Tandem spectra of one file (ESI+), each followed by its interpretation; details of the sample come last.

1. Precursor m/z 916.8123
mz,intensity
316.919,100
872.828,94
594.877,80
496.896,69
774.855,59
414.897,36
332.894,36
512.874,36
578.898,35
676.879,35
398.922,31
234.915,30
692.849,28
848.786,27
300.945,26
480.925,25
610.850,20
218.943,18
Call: Unknown. Eluted at 0.4 min.

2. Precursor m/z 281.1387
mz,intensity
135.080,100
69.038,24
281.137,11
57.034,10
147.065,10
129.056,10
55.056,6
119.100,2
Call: The ion is C15H21O5+. Eluted at 0.6 min.
Annotated peaks: 57.034 C3H5O+; 135.080 C9H11O+; 147.065 C6H11O4+; 281.137 C15H21O5+ (precursor)

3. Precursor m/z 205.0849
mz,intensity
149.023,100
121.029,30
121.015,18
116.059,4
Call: The ion is C12H13O3+. Eluted at 1.1 min.
Annotated peaks: 121.029 C7H5O2+ (C5H8O lost); 149.023 C8H5O3+ (C4H8 lost)
Ranked candidates for C12H14O4 [M+H-H2O]+: Monobutyl phthalate, CCCCOC(=O)c1ccccc1C(=O)O 41%; not listed 59%

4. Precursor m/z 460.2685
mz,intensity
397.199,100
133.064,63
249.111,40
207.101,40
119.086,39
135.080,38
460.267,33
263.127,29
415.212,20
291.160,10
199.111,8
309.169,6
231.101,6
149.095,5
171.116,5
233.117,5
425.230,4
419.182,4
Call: Likely formula C26H34O6 ([M+NH4]+, ion C26H38NO6+). Eluted at 1.2 min.
Annotated peaks: 119.086 C9H11+; 133.064 C9H9O+; 135.080 C9H11O+; 149.095 C10H13O+; 171.116 C13H15+; 199.111 C14H15O+; 207.101 C12H15O3+; 231.101 C14H15O3+; 233.117 C14H17O3+; 249.111 C14H17O4+; 263.127 C15H19O4+; 291.160 C17H23O4+; 309.169 C17H25O5+; 397.199 C24H29O5+ (C2H9NO lost); 415.212 C24H31O6+ (C2H7N lost); 425.230 C26H33O5+ (H2O + NH3 lost); 460.267 C26H38NO6+ (precursor)

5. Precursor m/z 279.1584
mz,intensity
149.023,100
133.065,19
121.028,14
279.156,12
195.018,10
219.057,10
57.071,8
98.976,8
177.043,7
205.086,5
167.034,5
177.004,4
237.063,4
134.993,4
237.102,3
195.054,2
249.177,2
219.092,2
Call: Likely formula C16H22O4 ([M+H]+, ion C16H23O4+). Class: Benzene and substituted derivatives. Eluted at 1.3 min.
Annotated peaks: 121.028 C7H5O2+; 133.065 C9H9O+; 149.023 C8H5O3+; 167.034 C8H7O4+; 205.086 C12H13O3+ (C4H10O lost); 279.156 C16H23O4+ (precursor)
Ranked candidates for C16H22O4 [M+H]+: Dibutyl phthalate, CCCCOC(=O)c1ccccc1C(=O)OCCCC 22%; Diisobutyl phthalate, CC(C)COC(=O)c1ccccc1C(=O)OCC(C)C 8%; 2-(5-methylheptan-2-yloxycarbonyl)benzoic acid, CCC(C)CCC(C)OC(=O)c1ccccc1C(=O)O 5%; CCC(C)OC(=O)c1ccccc1C(=O)OCC(C)C 4%; not listed 61%

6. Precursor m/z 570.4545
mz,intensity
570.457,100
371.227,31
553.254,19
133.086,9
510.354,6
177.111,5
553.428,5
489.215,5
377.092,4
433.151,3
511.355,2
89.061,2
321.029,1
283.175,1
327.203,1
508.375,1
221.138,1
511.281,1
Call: Likely formula C29H60O9 ([M+NH4]+, ion C29H64NO9+). Eluted at 2.1 min.
Annotated peaks: 89.061 C4H9O2+; 133.086 C6H13O3+; 177.111 C8H17O4+; 283.175 C12H27O7+; 327.203 C14H31O8+; 371.227 C16H35O9+; 553.428 C29H61O9+ (NH3 lost); 570.457 C29H64NO9+ (precursor)
Ranked candidates for C29H60O9 [M+NH4]+: CCCCCCCCCCCC(C)OCCOCCOCCOCCOCCOCCOCCOCCO 21%; CC(C)CCCCCCCCCCOCCOCCOCCOCCOCCOCCOCCOCCO 4%; CCCCCCCCCCCCCOCCOCCOCCOCCOCCOCCOCCOCCO 4%; not listed 71%

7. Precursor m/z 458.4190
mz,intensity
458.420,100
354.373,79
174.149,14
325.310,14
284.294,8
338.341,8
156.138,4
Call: Ion formula probably C27H56NO4+. Eluted at 5.0 min.
Annotated peaks: 156.138 C9H18NO+; 174.149 C9H20NO2+; 284.294 C18H38NO+; 325.310 C21H41O2+; 338.341 C22H44NO+; 354.373 C23H48NO+; 458.420 C27H56NO4+ (precursor)

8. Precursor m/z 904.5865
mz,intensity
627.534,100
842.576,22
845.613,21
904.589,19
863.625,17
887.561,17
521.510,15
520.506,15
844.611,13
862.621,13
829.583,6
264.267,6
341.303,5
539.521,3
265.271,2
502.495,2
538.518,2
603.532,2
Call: The ion is C47H87NO13P+. Class: Glycerophospholipids. Eluted at 5.8 min.
Annotated peaks: 264.267 C18H34N+; 341.303 C21H41O3+; 520.506 C34H66NO2+; 521.510 C38H65+; 627.534 C41H71O4+; 887.561 C47H84O13P+ (NH3 lost); 904.589 C47H87NO13P+ (precursor)

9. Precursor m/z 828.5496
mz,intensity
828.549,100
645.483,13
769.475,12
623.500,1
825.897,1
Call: Likely formula C46H80NO8P ([M+Na]+, ion C46H80NNaO8P+). Class: Glycerophospholipids. Eluted at 6.1 min.
Annotated peaks: 769.475 C43H71NaO8P+ (C3H9N lost); 828.549 C46H80NNaO8P+ (precursor)

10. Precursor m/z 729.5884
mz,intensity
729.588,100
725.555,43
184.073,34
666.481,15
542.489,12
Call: SM 36:2;O2, C41H81N2O6P, [M+H]+; sphingomyelin by its class-specific fragments. Eluted at 6.1 min.
Annotated peaks: 184.073 C5H15NO4P+; 729.588 C41H82N2O6P+ (precursor)

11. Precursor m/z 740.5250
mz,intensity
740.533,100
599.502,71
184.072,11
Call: Level 4: C41H75NO8P+. Eluted at 6.1 min.
Annotated peaks: 184.072 C5H15NO4P+; 599.502 C39H67O4+

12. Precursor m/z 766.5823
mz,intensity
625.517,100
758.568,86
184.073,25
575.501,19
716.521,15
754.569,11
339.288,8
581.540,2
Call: The ion is C44H81NO7P+. Class: Glycerophospholipids. Eluted at 6.5 min.
Annotated peaks: 184.073 C5H15NO4P+; 339.288 C21H39O3+; 575.501 C37H67O4+

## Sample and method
Species: Homo sapiens
Material: plasma
Title: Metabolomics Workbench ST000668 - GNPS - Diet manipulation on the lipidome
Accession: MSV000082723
